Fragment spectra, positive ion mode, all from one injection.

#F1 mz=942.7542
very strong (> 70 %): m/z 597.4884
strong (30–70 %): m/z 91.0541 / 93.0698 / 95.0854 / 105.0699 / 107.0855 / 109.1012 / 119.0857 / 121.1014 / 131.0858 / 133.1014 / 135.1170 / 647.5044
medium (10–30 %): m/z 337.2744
Level 3: TG 58:11 | C61H96O6 | [M+NH4]+. tR 1550 s.
Assigned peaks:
  m/z 647.5044 C43H67O4+
  m/z 597.4884 C39H65O4+
  m/z 337.2744 C21H37O3+
  m/z 135.1170 C10H15+
  m/z 133.1014 C10H13+
  m/z 131.0858 C10H11+
  m/z 121.1014 C9H13+
  m/z 119.0857 C9H11+
  m/z 109.1012 C8H13+
  m/z 107.0855 C8H11+
  m/z 105.0699 C8H9+
  m/z 95.0854 C7H11+
  m/z 93.0698 C7H9+
  m/z 91.0541 C7H7+

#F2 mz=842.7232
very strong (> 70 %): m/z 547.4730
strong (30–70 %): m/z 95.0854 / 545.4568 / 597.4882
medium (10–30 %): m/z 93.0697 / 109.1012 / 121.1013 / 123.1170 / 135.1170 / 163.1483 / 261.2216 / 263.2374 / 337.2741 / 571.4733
Level 3: TG 50:5 | C53H92O6 | [M+NH4]+. tR 1573 s.
Assigned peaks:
  m/z 597.4882 C39H65O4+
  m/z 571.4733 C37H63O4+
  m/z 547.4730 C35H63O4+
  m/z 545.4568 C35H61O4+
  m/z 337.2741 C21H37O3+
  m/z 263.2374 C18H31O+
  m/z 261.2216 C18H29O+
  m/z 163.1483 C12H19+
  m/z 135.1170 C10H15+
  m/z 123.1170 C9H15+
  m/z 121.1013 C9H13+
  m/z 109.1012 C8H13+
  m/z 95.0854 C7H11+
  m/z 93.0697 C7H9+

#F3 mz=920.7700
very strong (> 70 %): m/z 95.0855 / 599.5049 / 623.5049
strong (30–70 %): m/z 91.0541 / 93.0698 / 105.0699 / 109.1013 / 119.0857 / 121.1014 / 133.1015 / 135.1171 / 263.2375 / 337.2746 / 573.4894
Lipid: TG 56:8 (C59H98O6, [M+NH4]+). Sum composition; the individual chains are not resolved. tR 1586 s.
Assigned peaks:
  m/z 623.5049 C41H67O4+
  m/z 599.5049 C39H67O4+
  m/z 573.4894 C37H65O4+
  m/z 337.2746 C21H37O3+
  m/z 263.2375 C18H31O+
  m/z 135.1171 C10H15+
  m/z 133.1015 C10H13+
  m/z 121.1014 C9H13+
  m/z 119.0857 C9H11+
  m/z 109.1013 C8H13+
  m/z 105.0699 C8H9+
  m/z 95.0855 C7H11+
  m/z 93.0698 C7H9+
  m/z 91.0541 C7H7+

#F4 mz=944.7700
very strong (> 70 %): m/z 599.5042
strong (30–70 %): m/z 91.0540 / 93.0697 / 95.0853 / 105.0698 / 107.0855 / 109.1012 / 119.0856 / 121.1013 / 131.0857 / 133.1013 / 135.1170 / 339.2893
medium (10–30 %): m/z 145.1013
[M+NH4]+ of TG 58:10, C61H98O6 (rule-based lipid annotation). Only the total of carbons and double bonds is known. tR 1582 s.
Assigned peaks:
  m/z 599.5042 C39H67O4+
  m/z 339.2893 C21H39O3+
  m/z 145.1013 C11H13+
  m/z 135.1170 C10H15+
  m/z 133.1013 C10H13+
  m/z 131.0857 C10H11+
  m/z 121.1013 C9H13+
  m/z 119.0856 C9H11+
  m/z 109.1012 C8H13+
  m/z 107.0855 C8H11+
  m/z 105.0698 C8H9+
  m/z 95.0853 C7H11+
  m/z 93.0697 C7H9+
  m/z 91.0540 C7H7+

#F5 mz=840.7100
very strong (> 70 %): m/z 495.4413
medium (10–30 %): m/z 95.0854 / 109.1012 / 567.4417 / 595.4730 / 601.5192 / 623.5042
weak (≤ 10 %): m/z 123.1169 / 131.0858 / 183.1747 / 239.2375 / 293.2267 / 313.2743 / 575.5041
[M+NH4]+ of TG 50:6, C53H90O6 (rule-based lipid annotation). Sum composition; the individual chains are not resolved. tR 1565 s.
Assigned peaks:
  m/z 623.5042 C41H67O4+
  m/z 601.5192 C39H69O4+
  m/z 595.4730 C39H63O4+
  m/z 575.5041 C37H67O4+
  m/z 567.4417 C37H59O4+
  m/z 495.4413 C31H59O4+
  m/z 313.2743 C19H37O3+
  m/z 293.2267 C22H29+
  m/z 239.2375 C16H31O+
  m/z 183.1747 C12H23O+
  m/z 131.0858 C10H11+
  m/z 123.1169 C9H15+
  m/z 109.1012 C8H13+
  m/z 95.0854 C7H11+

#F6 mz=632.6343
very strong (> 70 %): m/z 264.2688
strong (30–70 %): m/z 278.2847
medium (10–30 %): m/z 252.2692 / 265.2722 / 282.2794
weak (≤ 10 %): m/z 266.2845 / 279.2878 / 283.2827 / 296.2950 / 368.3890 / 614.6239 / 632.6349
Lipid: Cer 42:1;O2 (C42H83NO3, [M+H-H2O]+). tR 1502 s.
Assigned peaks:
  m/z 632.6349 C42H82NO2+ (precursor)
  m/z 296.2950 C19H38NO+
  m/z 282.2794 C18H36NO+
  m/z 278.2847 C19H36N+
  m/z 264.2688 C18H34N+
  m/z 252.2692 C17H34N+

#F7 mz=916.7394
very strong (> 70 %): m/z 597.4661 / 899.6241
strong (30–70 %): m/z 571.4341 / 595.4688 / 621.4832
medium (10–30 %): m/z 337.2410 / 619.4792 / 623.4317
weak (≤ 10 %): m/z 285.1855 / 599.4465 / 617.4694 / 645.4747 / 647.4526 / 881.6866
Composition C59H98NO6+; not identified further. Class: Glycerolipids. (p = 0.93). tR 1542 s.
Assigned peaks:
  m/z 623.4317 C39H59O6+
  m/z 619.4792 C37H65NO6+•
  m/z 599.4465 C41H59O3+
  m/z 597.4661 C42H61O2+
  m/z 571.4341 C36H59O5+
  m/z 337.2410 C23H31NO+•

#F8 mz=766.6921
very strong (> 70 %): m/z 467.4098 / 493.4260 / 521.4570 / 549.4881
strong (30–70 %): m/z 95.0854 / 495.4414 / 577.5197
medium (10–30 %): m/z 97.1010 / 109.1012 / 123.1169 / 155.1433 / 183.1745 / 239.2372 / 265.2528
Lipid: TG 44:1 (C47H88O6, [M+NH4]+). tR 1587 s.
Assigned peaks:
  m/z 577.5197 C37H69O4+
  m/z 549.4881 C35H65O4+
  m/z 521.4570 C33H61O4+
  m/z 495.4414 C31H59O4+
  m/z 493.4260 C31H57O4+
  m/z 467.4098 C29H55O4+
  m/z 265.2528 C18H33O+
  m/z 239.2372 C16H31O+
  m/z 183.1745 C12H23O+
  m/z 155.1433 C10H19O+
  m/z 123.1169 C9H15+
  m/z 109.1012 C8H13+
  m/z 97.1010 C7H13+
  m/z 95.0854 C7H11+

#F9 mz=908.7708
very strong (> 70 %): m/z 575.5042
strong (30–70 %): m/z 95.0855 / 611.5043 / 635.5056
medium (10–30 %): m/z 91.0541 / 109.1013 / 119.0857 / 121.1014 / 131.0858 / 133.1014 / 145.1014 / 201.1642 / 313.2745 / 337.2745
Lipid: TG 55:7 (C58H98O6, [M+NH4]+). Only the total of carbons and double bonds is known. tR 1605 s.
Assigned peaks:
  m/z 635.5056 C42H67O4+
  m/z 611.5043 C40H67O4+
  m/z 575.5042 C37H67O4+
  m/z 337.2745 C21H37O3+
  m/z 313.2745 C19H37O3+
  m/z 201.1642 C15H21+
  m/z 145.1014 C11H13+
  m/z 133.1014 C10H13+
  m/z 131.0858 C10H11+
  m/z 121.1014 C9H13+
  m/z 119.0857 C9H11+
  m/z 109.1013 C8H13+
  m/z 95.0855 C7H11+
  m/z 91.0541 C7H7+

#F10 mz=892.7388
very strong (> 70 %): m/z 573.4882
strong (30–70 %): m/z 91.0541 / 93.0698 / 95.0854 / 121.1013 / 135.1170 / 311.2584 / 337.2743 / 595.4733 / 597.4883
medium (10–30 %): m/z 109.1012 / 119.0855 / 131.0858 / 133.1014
triacylglycerol; TG 54:8; C57H94O6; [M+NH4]+. tR 1560 s.
Assigned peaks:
  m/z 597.4883 C39H65O4+
  m/z 595.4733 C39H63O4+
  m/z 573.4882 C37H65O4+
  m/z 337.2743 C21H37O3+
  m/z 311.2584 C19H35O3+
  m/z 135.1170 C10H15+
  m/z 133.1014 C10H13+
  m/z 131.0858 C10H11+
  m/z 121.1013 C9H13+
  m/z 119.0855 C9H11+
  m/z 109.1012 C8H13+
  m/z 95.0854 C7H11+
  m/z 93.0698 C7H9+
  m/z 91.0541 C7H7+

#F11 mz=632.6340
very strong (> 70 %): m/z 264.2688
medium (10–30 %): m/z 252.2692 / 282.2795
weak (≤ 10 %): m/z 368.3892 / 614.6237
Level 3: Cer 18:1;O2/24:0 | C42H83NO3 | [M+H-H2O]+. Double-bond positions are not determined. tR 1517 s.
Assigned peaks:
  m/z 282.2795 C18H36NO+
  m/z 264.2688 C18H34N+
  m/z 252.2692 C17H34N+

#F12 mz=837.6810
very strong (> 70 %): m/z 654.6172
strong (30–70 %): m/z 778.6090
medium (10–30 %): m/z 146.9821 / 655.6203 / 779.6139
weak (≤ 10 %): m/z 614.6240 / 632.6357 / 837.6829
Likely formula C47H95N2O6P ([M+Na]+, ion C47H95N2NaO6P+). (p = 0.99). tR 1455 s.
Assigned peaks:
  m/z 837.6829 C47H95N2NaO6P+ (precursor)
  m/z 778.6090 C44H86NNaO6P+ loss of C3H9N
  m/z 146.9821 C2H5NaO4P+

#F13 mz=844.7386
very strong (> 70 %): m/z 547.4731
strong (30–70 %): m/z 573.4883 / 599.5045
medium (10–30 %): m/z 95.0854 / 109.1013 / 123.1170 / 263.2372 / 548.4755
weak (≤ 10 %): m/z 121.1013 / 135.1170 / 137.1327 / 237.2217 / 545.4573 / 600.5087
Lipid: TG 50:4 (C53H94O6, [M+NH4]+). Sum composition; the individual chains are not resolved. tR 1590 s.
Assigned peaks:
  m/z 599.5045 C39H67O4+
  m/z 573.4883 C37H65O4+
  m/z 547.4731 C35H63O4+
  m/z 545.4573 C35H61O4+
  m/z 263.2372 C18H31O+
  m/z 237.2217 C16H29O+
  m/z 137.1327 C10H17+
  m/z 135.1170 C10H15+
  m/z 123.1170 C9H15+
  m/z 121.1013 C9H13+
  m/z 109.1013 C8H13+
  m/z 95.0854 C7H11+

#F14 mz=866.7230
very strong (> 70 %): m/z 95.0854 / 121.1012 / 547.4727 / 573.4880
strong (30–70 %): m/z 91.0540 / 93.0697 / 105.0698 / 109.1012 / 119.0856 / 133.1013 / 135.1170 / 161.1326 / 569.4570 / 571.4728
triacylglycerol; TG 52:7; C55H92O6; [M+NH4]+. tR 1554 s.
Assigned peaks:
  m/z 573.4880 C37H65O4+
  m/z 571.4728 C37H63O4+
  m/z 569.4570 C37H61O4+
  m/z 547.4727 C35H63O4+
  m/z 161.1326 C12H17+
  m/z 135.1170 C10H15+
  m/z 133.1013 C10H13+
  m/z 121.1012 C9H13+
  m/z 119.0856 C9H11+
  m/z 109.1012 C8H13+
  m/z 105.0698 C8H9+
  m/z 95.0854 C7H11+
  m/z 93.0697 C7H9+
  m/z 91.0540 C7H7+

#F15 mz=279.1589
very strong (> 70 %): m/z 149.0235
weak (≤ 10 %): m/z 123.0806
Likely formula C16H22O4 ([M+H]+, ion C16H23O4+). (p = 0.90). tR 1530 s.
Assigned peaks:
  m/z 149.0235 C8H5O3+
Structure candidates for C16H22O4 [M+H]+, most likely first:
  Dibutyl phthalate, CCCCOC(=O)c1ccccc1C(=O)OCCCC 0.30
  Octyl hydrogen phthalate, CCCCCCCCOC(=O)c1ccccc1C(=O)O 0.07
  Diisobutyl phthalate, CC(C)COC(=O)c1ccccc1C(=O)OCC(C)C 0.05
  none of these 0.58

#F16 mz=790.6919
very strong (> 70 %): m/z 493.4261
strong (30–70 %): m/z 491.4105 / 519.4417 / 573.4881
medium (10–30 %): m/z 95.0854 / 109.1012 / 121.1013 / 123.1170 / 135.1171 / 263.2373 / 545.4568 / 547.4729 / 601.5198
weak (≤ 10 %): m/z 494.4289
Lipid: TG 46:3 (C49H88O6, [M+NH4]+). tR 1554 s.
Assigned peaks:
  m/z 601.5198 C39H69O4+
  m/z 573.4881 C37H65O4+
  m/z 547.4729 C35H63O4+
  m/z 545.4568 C35H61O4+
  m/z 519.4417 C33H59O4+
  m/z 493.4261 C31H57O4+
  m/z 491.4105 C31H55O4+
  m/z 263.2373 C18H31O+
  m/z 135.1171 C10H15+
  m/z 123.1170 C9H15+
  m/z 121.1013 C9H13+
  m/z 109.1012 C8H13+
  m/z 95.0854 C7H11+

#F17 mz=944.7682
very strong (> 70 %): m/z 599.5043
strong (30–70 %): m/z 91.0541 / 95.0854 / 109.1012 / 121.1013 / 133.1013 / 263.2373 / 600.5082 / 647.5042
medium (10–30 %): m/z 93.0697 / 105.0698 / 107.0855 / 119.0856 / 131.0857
triacylglycerol; TG 58:10; C61H98O6; [M+NH4]+. Only the total of carbons and double bonds is known. tR 1574 s.
Assigned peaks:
  m/z 647.5042 C43H67O4+
  m/z 599.5043 C39H67O4+
  m/z 263.2373 C18H31O+
  m/z 133.1013 C10H13+
  m/z 131.0857 C10H11+
  m/z 121.1013 C9H13+
  m/z 119.0856 C9H11+
  m/z 109.1012 C8H13+
  m/z 107.0855 C8H11+
  m/z 105.0698 C8H9+
  m/z 95.0854 C7H11+
  m/z 93.0697 C7H9+
  m/z 91.0541 C7H7+

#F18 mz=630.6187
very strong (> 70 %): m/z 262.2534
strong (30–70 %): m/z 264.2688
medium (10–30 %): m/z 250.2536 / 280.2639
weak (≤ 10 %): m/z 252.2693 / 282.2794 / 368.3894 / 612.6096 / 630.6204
Level 3: Cer 42:2;O2 | C42H81NO3 | [M+H-H2O]+. tR 1466 s.
Assigned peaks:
  m/z 630.6204 C42H80NO2+ (precursor)
  m/z 282.2794 C18H36NO+
  m/z 280.2639 C18H34NO+
  m/z 264.2688 C18H34N+
  m/z 262.2534 C18H32N+
  m/z 252.2693 C17H34N+
  m/z 250.2536 C17H32N+

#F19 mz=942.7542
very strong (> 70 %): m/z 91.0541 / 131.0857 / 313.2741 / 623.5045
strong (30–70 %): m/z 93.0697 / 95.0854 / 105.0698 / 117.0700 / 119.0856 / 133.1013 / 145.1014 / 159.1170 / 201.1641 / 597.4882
Lipid: TG 58:11 (C61H96O6, [M+NH4]+). tR 1572 s.
Assigned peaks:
  m/z 623.5045 C41H67O4+
  m/z 597.4882 C39H65O4+
  m/z 313.2741 C19H37O3+
  m/z 201.1641 C15H21+
  m/z 159.1170 C12H15+
  m/z 145.1014 C11H13+
  m/z 133.1013 C10H13+
  m/z 131.0857 C10H11+
  m/z 119.0856 C9H11+
  m/z 117.0700 C9H9+
  m/z 105.0698 C8H9+
  m/z 95.0854 C7H11+
  m/z 93.0697 C7H9+
  m/z 91.0541 C7H7+

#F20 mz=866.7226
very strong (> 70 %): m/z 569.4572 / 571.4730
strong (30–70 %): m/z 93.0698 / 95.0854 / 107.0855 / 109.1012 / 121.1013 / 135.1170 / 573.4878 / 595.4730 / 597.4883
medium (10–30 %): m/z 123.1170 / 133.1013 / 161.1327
triacylglycerol; TG 52:7; C55H92O6; [M+NH4]+. Only the total of carbons and double bonds is known. tR 1545 s.
Assigned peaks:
  m/z 597.4883 C39H65O4+
  m/z 595.4730 C39H63O4+
  m/z 573.4878 C37H65O4+
  m/z 571.4730 C37H63O4+
  m/z 569.4572 C37H61O4+
  m/z 161.1327 C12H17+
  m/z 135.1170 C10H15+
  m/z 133.1013 C10H13+
  m/z 123.1170 C9H15+
  m/z 121.1013 C9H13+
  m/z 109.1012 C8H13+
  m/z 107.0855 C8H11+
  m/z 95.0854 C7H11+
  m/z 93.0698 C7H9+

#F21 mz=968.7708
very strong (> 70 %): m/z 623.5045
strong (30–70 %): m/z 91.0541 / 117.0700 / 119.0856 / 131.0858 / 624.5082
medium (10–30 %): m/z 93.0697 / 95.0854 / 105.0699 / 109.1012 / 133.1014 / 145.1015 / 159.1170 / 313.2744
[M+NH4]+ of TG 60:12, C63H98O6 (rule-based lipid annotation). tR 1580 s.
Assigned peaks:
  m/z 623.5045 C41H67O4+
  m/z 313.2744 C19H37O3+
  m/z 159.1170 C12H15+
  m/z 145.1015 C11H13+
  m/z 133.1014 C10H13+
  m/z 131.0858 C10H11+
  m/z 119.0856 C9H11+
  m/z 117.0700 C9H9+
  m/z 109.1012 C8H13+
  m/z 105.0699 C8H9+
  m/z 95.0854 C7H11+
  m/z 93.0697 C7H9+
  m/z 91.0541 C7H7+

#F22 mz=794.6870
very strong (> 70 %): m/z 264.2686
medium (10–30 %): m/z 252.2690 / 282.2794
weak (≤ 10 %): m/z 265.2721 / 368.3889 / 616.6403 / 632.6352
Likely formula C48H93NO8 ([M+H-H2O]+, ion C48H92NO7+). (p = 0.99). tR 1458 s.
Assigned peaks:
  m/z 616.6403 C42H82NO+
  m/z 282.2794 C18H36NO+
  m/z 264.2686 C18H34N+
  m/z 252.2690 C17H34N+

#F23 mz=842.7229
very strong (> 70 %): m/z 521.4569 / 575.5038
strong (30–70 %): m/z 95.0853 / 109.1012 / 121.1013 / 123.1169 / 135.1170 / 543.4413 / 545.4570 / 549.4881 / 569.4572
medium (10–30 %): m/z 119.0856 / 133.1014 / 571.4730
triacylglycerol; TG 50:5; C53H92O6; [M+NH4]+. tR 1583 s.
Assigned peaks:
  m/z 575.5038 C37H67O4+
  m/z 571.4730 C37H63O4+
  m/z 569.4572 C37H61O4+
  m/z 549.4881 C35H65O4+
  m/z 545.4570 C35H61O4+
  m/z 543.4413 C35H59O4+
  m/z 521.4569 C33H61O4+
  m/z 135.1170 C10H15+
  m/z 133.1014 C10H13+
  m/z 123.1169 C9H15+
  m/z 121.1013 C9H13+
  m/z 119.0856 C9H11+
  m/z 109.1012 C8H13+
  m/z 95.0853 C7H11+

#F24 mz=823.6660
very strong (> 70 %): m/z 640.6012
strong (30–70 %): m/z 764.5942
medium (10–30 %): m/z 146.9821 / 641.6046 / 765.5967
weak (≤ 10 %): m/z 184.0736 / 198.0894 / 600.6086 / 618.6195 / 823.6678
Likely formula C46H93N2O6P ([M+Na]+, ion C46H93N2NaO6P+). (p = 0.90). tR 1428 s.
Assigned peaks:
  m/z 823.6678 C46H93N2NaO6P+ (precursor)
  m/z 764.5942 C43H84NNaO6P+ loss of C3H9N
  m/z 146.9821 C2H5NaO4P+

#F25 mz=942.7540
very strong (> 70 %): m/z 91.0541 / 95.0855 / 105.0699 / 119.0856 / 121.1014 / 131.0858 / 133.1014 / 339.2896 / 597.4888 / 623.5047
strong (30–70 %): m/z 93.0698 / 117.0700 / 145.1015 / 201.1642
[M+NH4]+ of TG 58:11, C61H96O6 (rule-based lipid annotation). Sum composition; the individual chains are not resolved. tR 1561 s.
Assigned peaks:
  m/z 623.5047 C41H67O4+
  m/z 597.4888 C39H65O4+
  m/z 339.2896 C21H39O3+
  m/z 201.1642 C15H21+
  m/z 145.1015 C11H13+
  m/z 133.1014 C10H13+
  m/z 131.0858 C10H11+
  m/z 121.1014 C9H13+
  m/z 119.0856 C9H11+
  m/z 117.0700 C9H9+
  m/z 105.0699 C8H9+
  m/z 95.0855 C7H11+
  m/z 93.0698 C7H9+
  m/z 91.0541 C7H7+

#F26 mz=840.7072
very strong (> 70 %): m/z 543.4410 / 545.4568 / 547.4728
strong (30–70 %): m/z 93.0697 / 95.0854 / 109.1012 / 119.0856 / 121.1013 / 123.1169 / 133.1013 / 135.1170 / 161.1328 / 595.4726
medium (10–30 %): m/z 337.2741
Lipid: TG 50:6 (C53H90O6, [M+NH4]+). tR 1543 s.
Assigned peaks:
  m/z 595.4726 C39H63O4+
  m/z 547.4728 C35H63O4+
  m/z 545.4568 C35H61O4+
  m/z 543.4410 C35H59O4+
  m/z 337.2741 C21H37O3+
  m/z 161.1328 C12H17+
  m/z 135.1170 C10H15+
  m/z 133.1013 C10H13+
  m/z 123.1169 C9H15+
  m/z 121.1013 C9H13+
  m/z 119.0856 C9H11+
  m/z 109.1012 C8H13+
  m/z 95.0854 C7H11+
  m/z 93.0697 C7H9+

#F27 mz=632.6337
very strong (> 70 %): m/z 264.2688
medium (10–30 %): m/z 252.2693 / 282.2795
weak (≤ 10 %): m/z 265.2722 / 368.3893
Composition C42H82NO2+; not identified further. (p = 1.00). tR 1508 s.
Assigned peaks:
  m/z 282.2795 C18H36NO+
  m/z 264.2688 C18H34N+
  m/z 252.2693 C17H34N+

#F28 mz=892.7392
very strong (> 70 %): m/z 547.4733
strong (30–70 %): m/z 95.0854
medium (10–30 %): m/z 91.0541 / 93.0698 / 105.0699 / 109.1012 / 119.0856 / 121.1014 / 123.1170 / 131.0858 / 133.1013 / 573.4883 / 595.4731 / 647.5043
Lipid: TG 54:8 (C57H94O6, [M+NH4]+). Only the total of carbons and double bonds is known. tR 1571 s.
Assigned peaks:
  m/z 647.5043 C43H67O4+
  m/z 595.4731 C39H63O4+
  m/z 573.4883 C37H65O4+
  m/z 547.4733 C35H63O4+
  m/z 133.1013 C10H13+
  m/z 131.0858 C10H11+
  m/z 123.1170 C9H15+
  m/z 121.1014 C9H13+
  m/z 119.0856 C9H11+
  m/z 109.1012 C8H13+
  m/z 105.0699 C8H9+
  m/z 95.0854 C7H11+
  m/z 93.0698 C7H9+
  m/z 91.0541 C7H7+

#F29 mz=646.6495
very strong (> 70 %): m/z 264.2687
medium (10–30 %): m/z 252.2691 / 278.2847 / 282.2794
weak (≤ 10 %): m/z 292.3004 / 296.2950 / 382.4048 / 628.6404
Cer 18:1;O2/25:0, C43H85NO3, [M+H-H2O]+; ceramide by its class-specific fragments. tR 1532 s.
Assigned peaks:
  m/z 292.3004 C20H38N+
  m/z 282.2794 C18H36NO+
  m/z 278.2847 C19H36N+
  m/z 264.2687 C18H34N+
  m/z 252.2691 C17H34N+

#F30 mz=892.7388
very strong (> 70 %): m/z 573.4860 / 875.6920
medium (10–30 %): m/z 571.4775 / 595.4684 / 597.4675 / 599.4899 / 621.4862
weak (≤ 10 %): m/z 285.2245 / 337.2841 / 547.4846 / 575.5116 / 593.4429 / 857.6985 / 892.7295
[M+NH4]+ of TG 54:8, C57H94O6 (rule-based lipid annotation). tR 1561 s.
Assigned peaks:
  m/z 892.7295 C57H98NO6+ (precursor)
  m/z 621.4862 C41H65O4+
  m/z 599.4899 C38H65NO4+•
  m/z 573.4860 C37H65O4+

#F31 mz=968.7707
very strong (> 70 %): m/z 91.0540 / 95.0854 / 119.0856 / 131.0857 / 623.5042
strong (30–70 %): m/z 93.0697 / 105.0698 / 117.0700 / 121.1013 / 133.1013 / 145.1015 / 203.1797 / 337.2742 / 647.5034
[M+NH4]+ of TG 60:12, C63H98O6 (rule-based lipid annotation). Sum composition; the individual chains are not resolved. tR 1568 s.
Assigned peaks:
  m/z 647.5034 C43H67O4+
  m/z 623.5042 C41H67O4+
  m/z 337.2742 C21H37O3+
  m/z 203.1797 C15H23+
  m/z 145.1015 C11H13+
  m/z 133.1013 C10H13+
  m/z 131.0857 C10H11+
  m/z 121.1013 C9H13+
  m/z 119.0856 C9H11+
  m/z 117.0700 C9H9+
  m/z 105.0698 C8H9+
  m/z 95.0854 C7H11+
  m/z 93.0697 C7H9+
  m/z 91.0540 C7H7+

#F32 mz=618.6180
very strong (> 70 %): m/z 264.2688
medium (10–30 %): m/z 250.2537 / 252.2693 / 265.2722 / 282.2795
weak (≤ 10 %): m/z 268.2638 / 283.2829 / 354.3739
Level 3: Cer 18:1;O2/23:0 | C41H81NO3 | [M+H-H2O]+. tR 1484 s.
Assigned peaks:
  m/z 282.2795 C18H36NO+
  m/z 264.2688 C18H34N+
  m/z 252.2693 C17H34N+
  m/z 250.2537 C17H32N+

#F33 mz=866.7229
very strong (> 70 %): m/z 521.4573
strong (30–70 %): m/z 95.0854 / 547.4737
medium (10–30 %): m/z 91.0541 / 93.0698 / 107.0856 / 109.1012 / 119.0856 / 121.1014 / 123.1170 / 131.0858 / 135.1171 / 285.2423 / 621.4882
triacylglycerol; TG 52:7; C55H92O6; [M+NH4]+. Only the total of carbons and double bonds is known. tR 1564 s.
Assigned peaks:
  m/z 621.4882 C41H65O4+
  m/z 547.4737 C35H63O4+
  m/z 521.4573 C33H61O4+
  m/z 285.2423 C17H33O3+
  m/z 135.1171 C10H15+
  m/z 131.0858 C10H11+
  m/z 123.1170 C9H15+
  m/z 121.1014 C9H13+
  m/z 119.0856 C9H11+
  m/z 109.1012 C8H13+
  m/z 107.0856 C8H11+
  m/z 95.0854 C7H11+
  m/z 93.0698 C7H9+
  m/z 91.0541 C7H7+

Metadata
Species: Homo sapiens
Acquired on: LTQ Velos ETD
Preparation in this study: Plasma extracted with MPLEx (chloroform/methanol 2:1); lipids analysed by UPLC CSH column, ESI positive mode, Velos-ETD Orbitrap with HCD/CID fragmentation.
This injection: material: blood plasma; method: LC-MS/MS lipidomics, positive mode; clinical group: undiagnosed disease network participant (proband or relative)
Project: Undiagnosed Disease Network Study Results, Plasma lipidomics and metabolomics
